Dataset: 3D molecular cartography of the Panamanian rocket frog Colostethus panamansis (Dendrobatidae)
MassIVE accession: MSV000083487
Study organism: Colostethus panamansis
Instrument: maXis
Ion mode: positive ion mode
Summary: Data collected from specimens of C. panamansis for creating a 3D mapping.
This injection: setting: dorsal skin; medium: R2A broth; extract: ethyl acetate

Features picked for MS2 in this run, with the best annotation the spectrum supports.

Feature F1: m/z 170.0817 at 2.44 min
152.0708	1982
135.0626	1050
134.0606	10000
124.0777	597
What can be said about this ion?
[M+H]+ of pyridoxine (C8H11NO3); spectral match. Cc1ncc(CO)c(CO)c1O. Class: Pyridines and derivatives.
Annotated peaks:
- 152.0708 = C8H10NO2+
- 134.0606 = C8H8NO+

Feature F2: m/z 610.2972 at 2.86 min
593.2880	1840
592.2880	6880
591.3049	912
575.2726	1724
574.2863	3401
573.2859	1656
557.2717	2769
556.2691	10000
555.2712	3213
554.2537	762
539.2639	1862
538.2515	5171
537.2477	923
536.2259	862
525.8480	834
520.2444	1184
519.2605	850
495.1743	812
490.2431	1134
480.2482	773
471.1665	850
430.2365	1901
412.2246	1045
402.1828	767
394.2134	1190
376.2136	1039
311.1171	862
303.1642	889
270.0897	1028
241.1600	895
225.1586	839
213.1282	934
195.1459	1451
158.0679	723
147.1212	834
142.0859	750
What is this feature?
Ion C34H37FN7O3+; neutral C34H36FN7O3, RDBE 20; structure open.
Annotated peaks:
- 592.2880 = C34H35FN7O2+
- 575.2726 = C34H35N6O3+
- 574.2863 = C34H36N7O2+
- 556.2691 = C32H35FN5O3+
- 555.2712 = C33H36FN4O3+
- 554.2537 = C32H33FN5O3+
- 536.2259 = C30H27FN7O2+
- 519.2605 = C33H32FN4O+
- 303.1642 = C16H20FN4O+
- 195.1459 = C6H19N4O3+
- 142.0859 = C7H12NO2+

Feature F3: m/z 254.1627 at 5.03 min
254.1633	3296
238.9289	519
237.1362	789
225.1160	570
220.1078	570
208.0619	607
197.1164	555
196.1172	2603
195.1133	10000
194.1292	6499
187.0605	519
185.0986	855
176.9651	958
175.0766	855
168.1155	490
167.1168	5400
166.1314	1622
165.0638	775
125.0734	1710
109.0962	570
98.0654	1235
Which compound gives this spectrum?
C11H20N5O2+; most likely C11H19N5O2 as [M+H]+. No structure assigned. Likely class: Carboxylic acids and derivatives. Confidence 0.94.
Annotated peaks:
- 254.1633 = precursor
- 237.1362 = C11H17N4O2+
- 195.1133 = C10H15N2O2+
- 194.1292 = C10H16N3O+
- 167.1168 = C9H15N2O+
Candidates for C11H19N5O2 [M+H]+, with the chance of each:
- Verpacamide A, NC(N)=NCCCC1NC(=O)C2CCCN2C1=O: 0.39
- none of these: 0.61

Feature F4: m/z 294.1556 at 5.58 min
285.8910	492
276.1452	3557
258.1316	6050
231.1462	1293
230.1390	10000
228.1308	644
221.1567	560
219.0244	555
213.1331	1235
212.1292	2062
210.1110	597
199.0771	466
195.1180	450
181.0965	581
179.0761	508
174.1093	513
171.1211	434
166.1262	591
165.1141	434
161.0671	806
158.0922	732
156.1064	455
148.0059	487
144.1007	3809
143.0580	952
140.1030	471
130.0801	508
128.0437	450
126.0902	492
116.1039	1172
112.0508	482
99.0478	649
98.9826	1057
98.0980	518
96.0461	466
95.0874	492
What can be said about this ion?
C12H24NO7+; most likely C12H23NO7 as [M+H]+. No structure assigned. Confidence 0.94.
Annotated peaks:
- 276.1452 = C12H22NO6+
- 258.1316 = C12H20NO5+
- 230.1390 = C11H20NO4+
- 212.1292 = C11H18NO3+
- 210.1110 = C11H16NO3+
- 144.1007 = C7H14NO2+
- 126.0902 = C7H12NO+
- 98.0980 = C6H12N+
- 96.0461 = C5H6NO+
- 95.0874 = C7H11+

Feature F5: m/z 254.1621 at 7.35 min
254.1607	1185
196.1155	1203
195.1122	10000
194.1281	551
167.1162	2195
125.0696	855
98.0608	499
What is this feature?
C11H20N5O2+; most likely C11H19N5O2 as [M+H]+. No structure assigned. Likely class: Carboxylic acids and derivatives. Confidence 0.96.
Annotated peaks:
- 254.1607 = precursor
- 195.1122 = C10H15N2O2+
- 194.1281 = C10H16N3O+
- 98.0608 = C5H8NO+
Candidates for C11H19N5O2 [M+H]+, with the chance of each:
- Verpacamide A, NC(N)=NCCCC1NC(=O)C2CCCN2C1=O: 0.35
- none of these: 0.65

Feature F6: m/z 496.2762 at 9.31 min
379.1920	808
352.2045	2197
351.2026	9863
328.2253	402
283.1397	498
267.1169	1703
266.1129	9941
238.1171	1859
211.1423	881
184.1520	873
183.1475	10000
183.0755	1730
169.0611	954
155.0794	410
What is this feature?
C23H38N5O7+; most likely C23H37N5O7 as [M+H]+. No structure assigned. Likely class: Polypeptides. Confidence 0.99.
Annotated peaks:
- 283.1397 = C12H19N4O4+
- 266.1129 = C12H16N3O4+
- 183.0755 = C8H11N2O3+
- 169.0611 = C7H9N2O3+
Candidates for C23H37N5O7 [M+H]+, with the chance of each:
- CCC(C)C(NC(=O)C1CCCN1C(=O)CNC(=O)C1CCC(=O)N1)C(=O)NC(C(=O)O)C(C)C (in silico): 0.15
- CC(C)CC(NC(=O)C1CCCN1C(=O)CNC(=O)C1CCC(=O)N1)C(=O)NC(C(=O)O)C(C)C (in silico): 0.04
- none of these: 0.81

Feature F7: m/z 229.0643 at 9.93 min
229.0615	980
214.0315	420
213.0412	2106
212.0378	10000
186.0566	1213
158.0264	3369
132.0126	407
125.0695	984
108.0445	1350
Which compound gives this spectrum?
C9H13N2O3S+; most likely C9H12N2O3S as [M+H]+. No structure assigned. Confidence 0.91.
Annotated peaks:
- 229.0615 = precursor
- 212.0378 = C9H10NO3S+
- 186.0566 = C8H12NO2S+
- 158.0264 = C6H8NO2S+
- 132.0126 = C4H6NO2S+
- 125.0695 = C6H9N2O+
- 108.0445 = C6H6NO+

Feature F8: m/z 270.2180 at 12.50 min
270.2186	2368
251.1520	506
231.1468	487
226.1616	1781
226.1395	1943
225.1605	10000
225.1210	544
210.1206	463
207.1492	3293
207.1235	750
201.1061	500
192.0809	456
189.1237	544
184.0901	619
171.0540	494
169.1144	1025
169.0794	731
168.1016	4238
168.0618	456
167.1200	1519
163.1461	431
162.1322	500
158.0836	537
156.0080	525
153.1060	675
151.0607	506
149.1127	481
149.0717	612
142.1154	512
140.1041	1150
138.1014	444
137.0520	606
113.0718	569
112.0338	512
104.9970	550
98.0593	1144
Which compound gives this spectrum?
C14H28N3O2+; most likely C14H27N3O2 as [M+H]+. No structure assigned. Confidence 0.91.
Annotated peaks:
- 270.2186 = precursor
- 225.1605 = C12H21N2O2+
- 207.1492 = C12H19N2O+
- 168.1016 = C9H14NO2+
- 138.1014 = C7H12N3+
- 113.0718 = C5H9N2O+
- 98.0593 = C5H8NO+
